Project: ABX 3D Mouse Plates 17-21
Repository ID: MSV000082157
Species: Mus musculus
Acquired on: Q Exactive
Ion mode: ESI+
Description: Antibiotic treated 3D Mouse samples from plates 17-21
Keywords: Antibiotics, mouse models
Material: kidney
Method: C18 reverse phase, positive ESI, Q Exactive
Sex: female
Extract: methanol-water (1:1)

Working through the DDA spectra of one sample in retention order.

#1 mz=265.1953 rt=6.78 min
67.0548 0.05 (C5H7+)
81.0701 0.12 (C6H9+)
95.0857 0.04 (C7H11+)
97.1017 0.05 (C7H13+)
109.1011 0.04 (C8H13+)
121.1012 0.04 (C9H13+)
135.1164 0.04 (C10H15+)
167.0859 0.12 (C13H11+ (C7H14 lost))
181.1012 0.37 (C14H13+ (C6H12 lost))
195.1168 0.61 (C15H15+ (C5H10 lost))
209.1319 0.16 (C16H17+ (C4H8 lost))
218.9108 0.04
223.1489 0.05 (C17H19+ (C3H6 lost))
265.1952 1.00 (C20H25+ precursor)
What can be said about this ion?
Ion formula C20H25+; adduct and structure open.

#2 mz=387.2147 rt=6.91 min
52.0074 0.04
54.9919 0.05
74.9001 0.06
136.8878 0.06
219.0630 0.38 (C10H12NaO4+)
369.2048 0.53 (C21H30NaO4+ (H2O lost))
387.2150 1.00 (C21H32NaO5+ precursor)
What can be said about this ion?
Ion formula C21H32NaO5+; adduct and structure open.
Ranked candidates for C21H32O5 [M+Na]+: CC(C)=CCCC(C)=CC1CC(C)(O)C(CC2=C(O)C(O)CCC2=O)O1: 22%; other: 78%

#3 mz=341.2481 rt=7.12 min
57.0704 0.46 (C4H9+)
71.0859 0.37 (C5H11+)
81.0701 0.24 (C6H9+)
85.1014 0.18 (C6H13+)
95.0855 0.29 (C7H11+)
97.1014 0.16 (C7H13+)
129.0700 0.17 (C10H9+)
143.0856 0.23 (C11H11+)
157.1017 0.20 (C12H13+)
171.1169 0.20 (C13H15+)
267.2109 0.15 (C20H27+ (C3H6O2 lost))
291.2107 0.17 (C22H27+ (CH6O2 lost))
309.2210 0.19 (C22H29O+ (CH4O lost))
341.2483 1.00 (C23H33O2+ precursor)
What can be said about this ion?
Ion formula probably C23H33O2+.

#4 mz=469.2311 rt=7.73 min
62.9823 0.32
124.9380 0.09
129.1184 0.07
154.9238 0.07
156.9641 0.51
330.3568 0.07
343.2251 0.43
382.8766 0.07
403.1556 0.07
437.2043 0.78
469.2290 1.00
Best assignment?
Unassigned.

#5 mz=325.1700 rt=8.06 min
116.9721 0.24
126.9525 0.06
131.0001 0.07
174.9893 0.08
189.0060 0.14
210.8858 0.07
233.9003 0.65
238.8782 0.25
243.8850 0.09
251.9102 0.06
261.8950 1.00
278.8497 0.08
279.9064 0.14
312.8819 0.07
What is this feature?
No confident match or formula.

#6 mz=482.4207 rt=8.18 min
56.9189 0.04
60.0812 0.08 (C3H10N+)
77.0434 0.05
85.0286 1.00 (C4H5O2+)
104.1071 0.20 (C5H14NO+)
149.1767 0.05
482.4204 0.33 (C29H56NO4+ precursor)
Annotation?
Ion formula C29H56NO4+; adduct and structure open.
